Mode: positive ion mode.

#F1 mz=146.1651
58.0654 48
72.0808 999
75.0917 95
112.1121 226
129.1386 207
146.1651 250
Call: Neutral formula C7H19N3 ([M+H]+); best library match spermidine, SMILES NCCCCNCCCN. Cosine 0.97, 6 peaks. It comes off at 1.1 min.
Peaks:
  146.1651 C7H20N3+ (precursor)
  129.1386 C7H17N2+ loss of NH3
  75.0917 C3H11N2+ loss of C4H9N
  72.0808 C4H10N+ (*CCCCN)
  58.0654 C3H8N+ loss of C4H12N2

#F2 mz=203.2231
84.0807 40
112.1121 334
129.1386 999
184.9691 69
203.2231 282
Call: C10H26N4, seen as [M+H]+. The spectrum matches Spermine, NCCCNCCCCNCCCN (MSI level 2). Belongs to Organic nitrogen compounds / Organonitrogen compounds. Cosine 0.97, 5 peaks. It comes off at 1.1 min.
Peaks:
  203.2231 C10H27N4+ (precursor)
  129.1386 C7H17N2+ (*CCCCNCCCN)
  84.0807 C5H10N+

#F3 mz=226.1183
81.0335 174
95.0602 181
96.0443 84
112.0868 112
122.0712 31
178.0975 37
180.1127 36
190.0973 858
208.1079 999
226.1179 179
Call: Composition C10H16N3O3+; not identified further. Estimated probability 1.00. It comes off at 1.5 min.
Peaks:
  226.1179 C10H16N3O3+ (precursor)
  208.1079 C10H14N3O2+ loss of H2O
  190.0973 C10H12N3O+ loss of 2 H2O
  112.0868 C5H10N3+
  96.0443 C5H6NO+
  95.0602 C5H7N2+
  81.0335 C5H5O+

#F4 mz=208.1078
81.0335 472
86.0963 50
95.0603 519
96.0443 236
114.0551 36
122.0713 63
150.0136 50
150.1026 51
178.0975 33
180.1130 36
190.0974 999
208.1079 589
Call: Composition C10H14N3O2+; not identified further. Estimated probability 0.99. May be an in-source fragment of F3. It comes off at 1.5 min.
Peaks:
  208.1079 C10H14N3O2+ (precursor)
  190.0974 C10H12N3O+ loss of H2O
  150.1026 C8H12N3+ loss of C2H2O2
  122.0713 C6H8N3+ loss of C4H6O2
  96.0443 C5H6NO+
  95.0603 C5H7N2+
  81.0335 C5H5O+

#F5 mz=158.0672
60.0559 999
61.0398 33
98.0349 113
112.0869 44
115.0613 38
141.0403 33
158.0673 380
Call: C4H8N5O2+; most likely C4H7N5O2 as [M+H]+. No structure assigned. Estimated probability 0.96. It comes off at 1.5 min.
Peaks:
  158.0673 C4H8N5O2+ (precursor)
  98.0349 C3H4N3O+ loss of CH4N2O
Candidates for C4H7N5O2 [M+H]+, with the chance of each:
  24% 5-guanidinohydantoin, N=C(N)NC1NC(=O)NC1=O
  5% (2-amino-5-oxo-1,4-dihydroimidazol-4-yl)urea, NC(=O)NC1N=C(N)NC1=O
  71% other

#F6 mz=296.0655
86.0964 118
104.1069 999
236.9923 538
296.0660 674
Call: Glycero-3-phosphocholine, C[N+](C)(C)CCOP(=O)([O-])OCC(O)CO; C8H20NO6P, [M+K]+. No standard was run. Likely class: Glycerophospholipids. Estimated probability 0.95. It comes off at 1.5 min.
Peaks:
  296.0660 C8H20KNO6P+ (precursor)
  236.9923 C5H11KO6P+ (*CCOP(=O)([O-])OCC(O)CO)
  104.1069 C5H14NO+ choline
  86.0964 C5H12N+
Candidates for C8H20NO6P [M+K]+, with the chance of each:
  95% Glycero-3-phosphocholine, C[N+](C)(C)CCOP(=O)([O-])OCC(O)CO
  5% other

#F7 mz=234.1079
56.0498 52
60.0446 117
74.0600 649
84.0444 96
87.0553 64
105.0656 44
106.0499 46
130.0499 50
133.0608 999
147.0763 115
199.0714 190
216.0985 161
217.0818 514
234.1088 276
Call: C8H16N3O5+; most likely C8H15N3O5 as [M+H]+. No structure assigned. Estimated probability 0.99. It comes off at 1.6 min.
Peaks:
  234.1088 C8H16N3O5+ (precursor)
  217.0818 C8H13N2O5+ loss of NH3
  216.0985 C8H14N3O4+ loss of H2O
  199.0714 C8H11N2O4+ loss of H2O + NH3
  147.0763 C5H11N2O3+ loss of C3H5NO2
  133.0608 C4H9N2O3+
  130.0499 C5H8NO3+
  106.0499 C3H8NO3+
  105.0656 C3H9N2O2+
  87.0553 C3H7N2O+
  84.0444 C4H6NO+
  74.0600 C3H8NO+
  60.0446 C2H6NO+
  56.0498 C3H6N+
Candidates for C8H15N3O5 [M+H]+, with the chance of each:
  49% Thr-Asn, CC(O)C(N)C(=O)NC(CC(N)=O)C(=O)O
  51% other

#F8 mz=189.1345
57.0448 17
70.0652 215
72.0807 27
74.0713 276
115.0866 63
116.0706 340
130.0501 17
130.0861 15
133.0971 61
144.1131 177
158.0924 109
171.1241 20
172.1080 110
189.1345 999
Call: Neutral formula C7H16N4O2 ([M+H]+); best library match Targinine, SMILES CNC(=N)NCCCC(N)C(=O)O. Compound class: Organic acids and derivatives > Carboxylic acids and derivatives. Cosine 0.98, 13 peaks. It comes off at 1.6 min.
Peaks:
  189.1345 C7H17N4O2+ (precursor)
  172.1080 C7H14N3O2+ loss of NH3
  171.1241 C7H15N4O+ loss of H2O
  158.0924 C6H12N3O2+ loss of CH5N
  144.1131 C6H14N3O+ loss of CH3NO
  133.0971 C5H13N2O2+ (*NCCCC(N)C(=O)O)
  116.0706 C5H10NO2+ (*CCCC(N)C(=O)O)
  115.0866 C5H11N2O+ loss of C2H6N2O
  72.0807 C4H10N+
  70.0652 C4H8N+
  57.0448 C2H5N2+

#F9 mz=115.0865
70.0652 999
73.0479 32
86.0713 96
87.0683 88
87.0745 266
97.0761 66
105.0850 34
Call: C5H11N2O+; most likely C5H10N2O as [M+H]+. No structure assigned. Likely class: Carboxylic acids and derivatives. Estimated probability 0.93. It comes off at 1.7 min.
Peaks:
  97.0761 C5H9N2+ loss of H2O
  70.0652 C4H8N+ loss of CH3NO
Candidates, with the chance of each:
  12% Ornithine, NCCCC(N)C(=O)O as [M+H-H2O]+
  9% prolinamide, NC(=O)C1CCCN1 as [M+H]+
  8% 3-aminopiperidin-2-one, NC1CCCNC1=O as [M+H]+
  71% other

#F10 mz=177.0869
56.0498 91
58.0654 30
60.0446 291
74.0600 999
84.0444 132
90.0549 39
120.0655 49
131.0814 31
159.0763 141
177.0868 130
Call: Composition C6H13N2O4+; not identified further. Likely class: Carboxylic acids and derivatives. Estimated probability 1.00. It comes off at 1.7 min.
Peaks:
  177.0868 C6H13N2O4+ (precursor)
  159.0763 C6H11N2O3+ loss of H2O
  120.0655 C4H10NO3+ loss of C2H3NO
  84.0444 C4H6NO+ loss of C2H7NO3
  74.0600 C3H8NO+
  60.0446 C2H6NO+
  56.0498 C3H6N+

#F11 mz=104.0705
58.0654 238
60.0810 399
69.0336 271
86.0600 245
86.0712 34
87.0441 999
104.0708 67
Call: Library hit: gamma-Aminobutyric acid; C4H9NO2; [M+H]+; NCCCC(=O)O. (Organic acids and derivatives / Carboxylic acids and derivatives). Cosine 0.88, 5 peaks. It comes off at 1.7 min.
Peaks:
  104.0708 C4H10NO2+ (precursor)
  87.0441 C4H7O2+ loss of NH3
  86.0600 C4H8NO+ loss of H2O
  69.0336 C4H5O+ loss of H2O + NH3
  60.0810 C3H10N+ loss of CO2

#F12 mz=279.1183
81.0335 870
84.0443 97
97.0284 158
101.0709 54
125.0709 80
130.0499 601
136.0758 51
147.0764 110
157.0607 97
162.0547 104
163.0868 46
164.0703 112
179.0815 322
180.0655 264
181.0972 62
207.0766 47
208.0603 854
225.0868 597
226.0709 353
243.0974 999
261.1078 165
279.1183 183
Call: C10H19N2O7+; most likely C10H18N2O7 as [M+H]+. No structure assigned. Likely class: Carboxylic acids and derivatives. Estimated probability 0.96. It comes off at 1.7 min.
Peaks:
  279.1183 C10H19N2O7+ (precursor)
  261.1078 C10H17N2O6+ loss of H2O
  243.0974 C10H15N2O5+ loss of 2 H2O
  226.0709 C10H12NO5+ loss of 2 H2O + NH3
  225.0868 C10H13N2O4+ loss of 3 H2O
  208.0603 C10H10NO4+ loss of H9NO3
  207.0766 C10H11N2O3+ loss of H8O4
  181.0972 C9H13N2O2+ loss of CH6O5
  180.0655 C9H10NO3+ loss of CH9NO4
  179.0815 C9H11N2O2+
  164.0703 C9H10NO2+
  163.0868 C9H11N2O+
  162.0547 C9H8NO2+
  157.0607 C6H9N2O3+
  147.0764 C5H11N2O3+
  136.0758 C8H10NO+
  130.0499 C5H8NO3+
  125.0709 C6H9N2O+
  101.0709 C4H9N2O+
  97.0284 C5H5O2+
  84.0443 C4H6NO+
  81.0335 C5H5O+

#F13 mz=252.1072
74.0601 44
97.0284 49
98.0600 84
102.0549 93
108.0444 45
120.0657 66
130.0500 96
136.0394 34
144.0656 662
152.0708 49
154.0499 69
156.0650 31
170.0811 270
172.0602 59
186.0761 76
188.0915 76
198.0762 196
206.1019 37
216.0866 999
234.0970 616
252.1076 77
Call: C9H18NO7+; most likely C9H17NO7 as [M+H]+. No structure assigned. Likely class: Carboxylic acids and derivatives. Estimated probability 0.99. It comes off at 1.7 min.
Peaks:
  252.1076 C9H18NO7+ (precursor)
  234.0970 C9H16NO6+ loss of H2O
  216.0866 C9H14NO5+ loss of 2 H2O
  198.0762 C9H12NO4+ loss of 3 H2O
  188.0915 C8H14NO4+ loss of CH2O2 + H2O
  186.0761 C8H12NO4+ loss of CH6O3
  172.0602 C7H10NO4+ loss of C2H8O3
  170.0811 C8H12NO3+ loss of CH6O4
  154.0499 C7H8NO3+ loss of C2H10O4
  152.0708 C8H10NO2+
  144.0656 C6H10NO3+
  130.0500 C5H8NO3+
  120.0657 C4H10NO3+
  108.0444 C6H6NO+
  102.0549 C4H8NO2+
  98.0600 C5H8NO+
  97.0284 C5H5O2+
  74.0601 C3H8NO+
Candidates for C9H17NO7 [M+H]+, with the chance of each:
  5% CC(O)C(O)C(O)C(=O)NC(C)(CO)C(=O)O
  5% CC(O)C(NC(C=O)C(O)C(O)CO)C(=O)O (in silico)
  90% other

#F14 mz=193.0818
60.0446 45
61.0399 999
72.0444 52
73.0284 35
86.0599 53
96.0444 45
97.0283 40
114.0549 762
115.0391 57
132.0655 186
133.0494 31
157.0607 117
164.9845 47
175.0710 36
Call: Composition C6H13N2O5+; not identified further. Estimated probability 1.00. It comes off at 1.8 min.
Peaks:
  157.0607 C6H9N2O3+ loss of 2 H2O
  132.0655 C5H10NO3+ loss of CH3NO2
  115.0391 C5H7O3+ loss of CH6N2O2
  114.0549 C5H8NO2+ loss of CH5NO3
  96.0444 C5H6NO+ loss of CH7NO4
  86.0599 C4H8NO+
  72.0444 C3H6NO+
  60.0446 C2H6NO+

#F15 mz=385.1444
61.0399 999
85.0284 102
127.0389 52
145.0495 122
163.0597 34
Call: C13H25N2O11+; most likely C13H24N2O11 as [M+H]+. No structure assigned. Estimated probability 0.92. It comes off at 1.8 min.
Peaks:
  145.0495 C6H9O4+
  127.0389 C6H7O3+
  85.0284 C4H5O2+
Candidates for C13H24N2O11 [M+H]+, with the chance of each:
  14% NC(=O)NC1OC(CO)C(OC2OC(CO)C(O)C(O)C2O)C(O)C1O
  86% other

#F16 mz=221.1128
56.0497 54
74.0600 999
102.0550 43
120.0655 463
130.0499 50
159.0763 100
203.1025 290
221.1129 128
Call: Composition C8H17N2O5+; not identified further. Estimated probability 1.00. It comes off at 1.8 min.
Peaks:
  221.1129 C8H17N2O5+ (precursor)
  203.1025 C8H15N2O4+ loss of H2O
  159.0763 C6H11N2O3+ loss of C2H6O2
  130.0499 C5H8NO3+ loss of C3H9NO2
  120.0655 C4H10NO3+
  102.0550 C4H8NO2+
  74.0600 C3H8NO+
  56.0497 C3H6N+

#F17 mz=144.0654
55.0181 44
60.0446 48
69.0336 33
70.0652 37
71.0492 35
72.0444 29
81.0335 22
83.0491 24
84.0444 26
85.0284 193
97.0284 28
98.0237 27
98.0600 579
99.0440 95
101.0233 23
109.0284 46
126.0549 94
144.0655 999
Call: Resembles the [M+H]+ spectrum of 5-aminolevulinic acid (NCC(=O)CCC(=O)O, m/z 132.0655); the precursor differs by +C. (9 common, 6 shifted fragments) Formula C6H9NO3, [M+H]+. The link is tentative. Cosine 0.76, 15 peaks. It comes off at 1.8 min.
Peaks:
  144.0655 C6H10NO3+ (precursor)
  126.0549 C6H8NO2+ loss of H2O
  109.0284 C6H5O2+ loss of H2O + NH3
  98.0600 C5H8NO+ loss of CH2O2
  97.0284 C5H5O2+ loss of CH5NO
  85.0284 C4H5O2+ loss of C2H5NO
  84.0444 C4H6NO+ loss of C2H4O2
  83.0491 C5H7O+ loss of CH3NO2
  81.0335 C5H5O+ loss of CH5NO2
  72.0444 C3H6NO+ loss of C3H4O2
  71.0492 C4H7O+ loss of C2H3NO2
  70.0652 C4H8N+ loss of C2H2O3
  69.0336 C4H5O+ loss of C2H5NO2
  60.0446 C2H6NO+ loss of C4H4O2
  55.0181 C3H3O+ loss of C3H7NO2

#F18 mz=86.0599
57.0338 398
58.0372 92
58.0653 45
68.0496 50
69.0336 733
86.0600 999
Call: Composition C4H8NO+; not identified further. Possibly formed in the source. Estimated probability 1.00. It comes off at 1.8 min.
Peaks:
  86.0600 C4H8NO+ (precursor)
  69.0336 C4H5O+ loss of NH3
  68.0496 C4H6N+ loss of H2O
  58.0653 C3H8N+ loss of CO
  57.0338 C3H5O+ loss of CH3N

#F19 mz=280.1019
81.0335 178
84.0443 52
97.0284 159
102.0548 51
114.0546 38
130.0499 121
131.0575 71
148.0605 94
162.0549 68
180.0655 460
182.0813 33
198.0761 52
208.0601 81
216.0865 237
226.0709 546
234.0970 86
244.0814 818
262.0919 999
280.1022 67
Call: C10H18NO8+; most likely C10H17NO8 as [M+H]+. No structure assigned. Estimated probability 0.98. It comes off at 1.8 min.
Peaks:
  280.1022 C10H18NO8+ (precursor)
  262.0919 C10H16NO7+ loss of H2O
  244.0814 C10H14NO6+ loss of 2 H2O
  234.0970 C9H16NO6+ loss of CH2O2
  226.0709 C10H12NO5+ loss of 3 H2O
  216.0865 C9H14NO5+ loss of CH2O2 + H2O
  208.0601 C10H10NO4+ loss of H8O4
  198.0761 C9H12NO4+ loss of CH6O4
  180.0655 C9H10NO3+
  162.0549 C9H8NO2+
  148.0605 C5H10NO4+
  130.0499 C5H8NO3+
  102.0548 C4H8NO2+
  97.0284 C5H5O2+
  84.0443 C4H6NO+
  81.0335 C5H5O+
Candidates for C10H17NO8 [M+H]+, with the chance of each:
  7% O=C(O)CCC(NCC1(O)OCC(O)C1O)C(=O)O (in silico)
  4% O=C(O)CCC(NCC(=O)C(O)C(O)CO)C(=O)O (in silico)
  4% NC(CCC(=O)O)C(=O)OCC1OC(O)C(O)C1O
  85% other

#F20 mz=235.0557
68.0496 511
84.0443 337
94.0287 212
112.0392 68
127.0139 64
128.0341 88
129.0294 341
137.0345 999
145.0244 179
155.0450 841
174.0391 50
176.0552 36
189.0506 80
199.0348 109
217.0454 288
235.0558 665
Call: C7H11N2O7+; most likely C7H10N2O7 as [M+H]+. No structure assigned. Estimated probability 0.96. It comes off at 1.9 min.
Peaks:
  235.0558 C7H11N2O7+ (precursor)
  217.0454 C7H9N2O6+ loss of H2O
  199.0348 C7H7N2O5+ loss of 2 H2O
  189.0506 C6H9N2O5+ loss of CH2O2
  174.0391 C6H8NO5+ loss of CH3NO2
  155.0450 C6H7N2O3+ loss of CH4O4
  145.0244 C4H5N2O4+ loss of C3H6O3
  137.0345 C6H5N2O2+ loss of CH6O5
  129.0294 C4H5N2O3+
  128.0341 C5H6NO3+
  127.0139 C4H3N2O3+
  112.0392 C5H6NO2+
  94.0287 C5H4NO+
  84.0443 C4H6NO+
  68.0496 C4H6N+

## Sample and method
Source: Homo sapiens
This injection: method: LC-MS/MS positive, data-dependent MS2 setting IE0; material: vaginal fluid
Data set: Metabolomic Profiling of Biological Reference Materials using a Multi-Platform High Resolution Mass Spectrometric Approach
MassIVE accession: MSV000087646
